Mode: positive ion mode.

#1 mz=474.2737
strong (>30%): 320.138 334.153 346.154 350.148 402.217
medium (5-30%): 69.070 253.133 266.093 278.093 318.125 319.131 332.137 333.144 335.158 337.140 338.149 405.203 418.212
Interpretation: Likely formula C29H35N3O3 ([M+H]+, ion C29H36N3O3+). RT = 9.7 min.
Peaks: 418.212 C25H28N3O3+ | 405.203 C24H27N3O3+• | 402.217 C25H28N3O2+ | 350.148 C20H20N3O3+ | 346.154 C21H20N3O2+ | 338.149 C19H20N3O3+ | 334.153 C20H20N3O2+ | 320.138 C19H18N3O2+ | 278.093 C16H12N3O2+ | 266.093 C15H12N3O2+ | 253.133 C16H17N2O+ | 69.070 C5H9+

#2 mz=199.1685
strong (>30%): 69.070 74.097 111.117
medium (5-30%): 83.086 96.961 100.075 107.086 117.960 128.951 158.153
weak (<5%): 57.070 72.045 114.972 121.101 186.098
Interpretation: Likely formula C12H22O2 ([M+H]+, ion C12H23O2+). RT = 9.7 min.
Peaks: 111.117 C8H15+ | 107.086 C8H11+ | 83.086 C6H11+ | 69.070 C5H9+

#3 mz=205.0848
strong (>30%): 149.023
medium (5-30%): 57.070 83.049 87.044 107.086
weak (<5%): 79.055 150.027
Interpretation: Composition C12H13O3+; not identified further. RT = 9.7 min.
Peaks: 149.023 C8H5O3+ | 107.086 C8H11+ | 87.044 C4H7O2+ | 83.049 C5H7O+ | 57.070 C4H9+

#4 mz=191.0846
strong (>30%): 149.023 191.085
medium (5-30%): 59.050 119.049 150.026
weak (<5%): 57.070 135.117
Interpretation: Not annotated. RT = 9.7 min

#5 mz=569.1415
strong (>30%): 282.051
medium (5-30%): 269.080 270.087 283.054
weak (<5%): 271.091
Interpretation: Unassigned. RT = 9.7 min

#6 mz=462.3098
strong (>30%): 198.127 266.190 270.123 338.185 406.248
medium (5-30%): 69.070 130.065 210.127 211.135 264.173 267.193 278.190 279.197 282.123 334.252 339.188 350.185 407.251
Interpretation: Level 2: echinulin | C29H39N3O2 | [M+H]+ | CC(C)=CCc1cc(CC=C(C)C)c2[nH]c(C(C)(C)C=C)c(CC3NC(=O)C(C)NC3=O)c2c1 Regioisomers cannot be ruled out by MS2. (Organic acids and derivatives / Carboxylic acids and derivatives). RT = 9.8 min.
Peaks: 406.248 C25H32N3O2+ | 350.185 C21H24N3O2+ | 338.185 C20H24N3O2+ | 334.252 C24H32N+ | 282.123 C16H16N3O2+ | 279.197 C20H25N+• | 278.190 C20H24N+ | 270.123 C15H16N3O2+ | 266.190 C19H24N+ | 264.173 C19H22N+ | 210.127 C15H16N+ | 198.127 C14H16N+ | 130.065 C9H8N+ indolylmethyl (quinolinium)

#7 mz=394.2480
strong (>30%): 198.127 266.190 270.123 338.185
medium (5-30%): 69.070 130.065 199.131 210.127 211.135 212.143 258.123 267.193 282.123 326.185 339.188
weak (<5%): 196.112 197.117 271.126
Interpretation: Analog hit: echinulin | C=CC(C)(C)c1[nH]c2c(CC=C(C)C)cc(CC=C(C)C)cc2c1CC1NC(=O)C(C)NC1=O | [M+H]+ | delta -68.0626 | -C5H8. Likely C24H31N3O2, observed as [M+H]+. Reads as a prenyl unit removed. The link is tentative. RT = 9.8 min.
Peaks: 338.185 C20H24N3O2+ | 326.185 C19H24N3O2+ | 282.123 C16H16N3O2+ | 270.123 C15H16N3O2+ | 266.190 C19H24N+ | 258.123 C14H16N3O2+ | 212.143 C15H18N+ | 211.135 C15H17N+• | 210.127 C15H16N+ | 198.127 C14H16N+ | 196.112 C14H14N+ | 130.065 C9H8N+

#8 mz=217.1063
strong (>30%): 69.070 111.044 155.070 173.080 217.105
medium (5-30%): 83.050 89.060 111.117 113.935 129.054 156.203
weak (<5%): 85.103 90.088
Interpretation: Not annotated. RT = 9.8 min

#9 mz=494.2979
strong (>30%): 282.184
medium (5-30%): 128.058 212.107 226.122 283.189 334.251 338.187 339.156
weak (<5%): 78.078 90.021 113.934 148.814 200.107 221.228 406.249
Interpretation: Likely formula C29H39N3O4 ([M+H]+, ion C29H40N3O4+). RT = 9.8 min.
Possible structures for C29H39N3O4 [M+H]+ (probability): C=CC(C)(C)C(=O)Nc1c(CC=C(C)C)cc(CC=C(C)C)cc1C(=O)CC1NC(=O)C(C)NC1=O, p=0.16 | other, p=0.84
Peaks: 406.249 C25H32N3O2+ | 338.187 C20H24N3O2+ | 334.251 C24H32N+ | 282.184 C19H24NO+ | 226.122 C15H16NO+ | 212.107 C14H14NO+ | 200.107 C13H14NO+

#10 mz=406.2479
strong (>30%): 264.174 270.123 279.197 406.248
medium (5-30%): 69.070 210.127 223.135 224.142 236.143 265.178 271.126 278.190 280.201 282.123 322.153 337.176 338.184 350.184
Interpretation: Likely formula C25H31N3O2 ([M+H]+, ion C25H32N3O2+). RT = 9.8 min.
Peaks: 406.248 C25H32N3O2+ (precursor) | 350.184 C21H24N3O2+ | 337.176 C20H23N3O2+• | 322.153 C19H20N3O2+ | 282.123 C16H16N3O2+ | 279.197 C20H25N+• | 278.190 C20H24N+ | 270.123 C15H16N3O2+ | 264.174 C19H22N+ | 236.143 C17H18N+ | 224.142 C16H18N+ | 223.135 C16H17N+• | 210.127 C15H16N+ | 69.070 C5H9+

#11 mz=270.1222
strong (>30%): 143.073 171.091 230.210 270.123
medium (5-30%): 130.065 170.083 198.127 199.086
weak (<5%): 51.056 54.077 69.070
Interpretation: Likely formula C15H15N3O2 ([M+H]+, ion C15H16N3O2+). RT = 9.8 min.
Possible structures for C15H15N3O2 [M+H]+ (probability): CC1NC(=O)C2Cc3c([nH]c4ccccc34)CN2C1=O, p=0.25 | other, p=0.75
Peaks: 270.123 C15H16N3O2+ (precursor) | 199.086 C12H11N2O+ | 198.127 C14H16N+ | 171.091 C11H11N2+ | 170.083 C11H10N2+• | 143.073 C10H9N+• | 130.065 C9H8N+ | 69.070 C5H9+

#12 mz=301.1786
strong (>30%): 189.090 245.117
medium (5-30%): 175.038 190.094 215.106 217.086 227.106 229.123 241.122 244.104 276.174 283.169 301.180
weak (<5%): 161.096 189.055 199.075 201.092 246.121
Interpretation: Composition C19H25O3+; not identified further. RT = 9.9 min.
Peaks: 301.180 C19H25O3+ (precursor) | 283.169 C19H23O2+ | 245.117 C15H17O3+ | 241.122 C16H17O2+ | 229.123 C15H17O2+ | 227.106 C15H15O2+ | 217.086 C13H13O3+ | 215.106 C14H15O2+ | 189.090 C12H13O2+ | 175.038 C10H7O3+

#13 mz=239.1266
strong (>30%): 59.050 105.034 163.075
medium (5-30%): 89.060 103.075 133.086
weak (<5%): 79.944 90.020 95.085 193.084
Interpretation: Likely formula C13H18O4 ([M+H]+, ion C13H19O4+). RT = 9.9 min.
Possible structures for C13H18O4 [M+H]+ (probability): 2-[2-(2-methoxyethoxy)ethoxy]-1-phenylethanone, COCCOCCOCC(=O)c1ccccc1, p=0.14 | 1-(2-hydroxypropoxy)propan-2-yl benzoate, CC(O)COCC(C)OC(=O)c1ccccc1, p=0.09 | other, p=0.77
Peaks: 163.075 C10H11O2+ | 133.086 C6H13O3+ | 105.034 C7H5O+ | 103.075 C5H11O2+ | 89.060 C4H9O2+ | 59.050 C3H7O+

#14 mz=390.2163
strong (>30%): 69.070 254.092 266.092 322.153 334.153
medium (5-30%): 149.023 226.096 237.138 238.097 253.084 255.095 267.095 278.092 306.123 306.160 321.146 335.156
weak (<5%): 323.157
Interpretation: Likely formula C24H27N3O2 ([M+H]+, ion C24H28N3O2+). Likely class: Indoles and derivatives. RT = 9.9 min.
Possible structures for C24H27N3O2 [M+H]+ (probability): C=CC(C)(C)c1[nH]c2c(CC=C(C)C)cccc2c1C=c1nc(O)c(=C)[nH]c1=O, p=0.12 | C=CC(C)(C)c1[nH]c2cc(CC=C(C)C)ccc2c1C=c1nc(O)c(=C)nc1O, p=0.10 | C=CC(C)(C)c1[nH]c2ccc(CC=C(C)C)cc2c1C=c1nc(O)c(=C)[nH]c1=O, p=0.07 | other, p=0.71
Peaks: 322.153 C19H20N3O2+ | 321.146 C19H19N3O2+• | 306.160 C19H20N3O+ | 306.123 C18H16N3O2+ | 278.092 C16H12N3O2+ | 266.092 C15H12N3O2+ | 254.092 C14H12N3O2+ | 253.084 C14H11N3O2+• | 238.097 C14H12N3O+ | 237.138 C16H17N2+ | 226.096 C13H12N3O+ | 69.070 C5H9+

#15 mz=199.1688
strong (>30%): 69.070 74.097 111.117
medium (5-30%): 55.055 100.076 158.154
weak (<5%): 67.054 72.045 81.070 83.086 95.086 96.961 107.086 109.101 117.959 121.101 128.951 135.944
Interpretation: Likely formula C12H22O2 ([M+H]+, ion C12H23O2+). RT = 9.9 min.
Peaks: 111.117 C8H15+ | 107.086 C8H11+ | 95.086 C7H11+ | 83.086 C6H11+ | 69.070 C5H9+ | 55.055 C4H7+

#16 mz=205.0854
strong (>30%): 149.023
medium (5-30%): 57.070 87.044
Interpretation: Composition C12H13O3+; not identified further. RT = 9.9 min.
Peaks: 149.023 C8H5O3+ | 87.044 C4H7O2+ | 57.070 C4H9+

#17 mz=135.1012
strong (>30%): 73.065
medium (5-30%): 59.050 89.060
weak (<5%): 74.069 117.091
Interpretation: Composition C6H15O3+; not identified further. Likely class: Organooxygen compounds. RT = 10.0 min.
Peaks: 89.060 C4H9O2+ | 73.065 C4H9O+ | 59.050 C3H7O+

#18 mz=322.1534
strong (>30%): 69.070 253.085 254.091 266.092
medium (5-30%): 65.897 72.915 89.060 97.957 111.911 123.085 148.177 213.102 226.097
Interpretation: Composition C19H20N3O2+; not identified further. Likely class: Indoles and derivatives. RT = 10.0 min.
Peaks: 266.092 C15H12N3O2+ | 254.091 C14H12N3O2+ | 253.085 C14H11N3O2+• | 226.097 C13H12N3O+ | 213.102 C13H13N2O+ | 69.070 C5H9+

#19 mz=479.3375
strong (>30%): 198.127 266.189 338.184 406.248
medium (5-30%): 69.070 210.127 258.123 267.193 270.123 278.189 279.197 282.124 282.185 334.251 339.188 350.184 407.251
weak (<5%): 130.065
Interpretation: Likely formula C29H39N3O2 ([M+NH4]+, ion C29H43N4O2+). RT = 10.0 min.
Possible structures for C29H39N3O2 [M+NH4]+ (probability): echinulin, C=CC(C)(C)c1[nH]c2c(CC=C(C)C)cc(CC=C(C)C)cc2c1CC1N=C(O)C(C)N=C1O, p=0.16 | other, p=0.84
Peaks: 406.248 C25H32N3O2+ | 350.184 C21H24N3O2+ | 338.184 C20H24N3O2+ | 334.251 C24H32N+ | 282.185 C19H24NO+ | 282.124 C16H16N3O2+ | 279.197 C20H25N+• | 278.189 C20H24N+ | 270.123 C15H16N3O2+ | 266.189 C19H24N+ | 258.123 C14H16N3O2+ | 210.127 C15H16N+ | 198.127 C14H16N+ | 130.065 C9H8N+ | 69.070 C5H9+

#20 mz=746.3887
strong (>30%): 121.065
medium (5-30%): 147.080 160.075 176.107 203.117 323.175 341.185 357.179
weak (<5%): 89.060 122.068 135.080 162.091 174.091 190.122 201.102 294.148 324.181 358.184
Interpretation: Not annotated. RT = 10.0 min

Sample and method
The study covers: Bacteria, Fungi
Acquired on: Q Exactive Plus
Study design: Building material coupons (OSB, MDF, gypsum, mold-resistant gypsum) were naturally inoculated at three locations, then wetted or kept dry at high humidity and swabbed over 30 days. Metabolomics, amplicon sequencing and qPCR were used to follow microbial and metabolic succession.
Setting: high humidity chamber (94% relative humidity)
Material: building material coupon swab
Data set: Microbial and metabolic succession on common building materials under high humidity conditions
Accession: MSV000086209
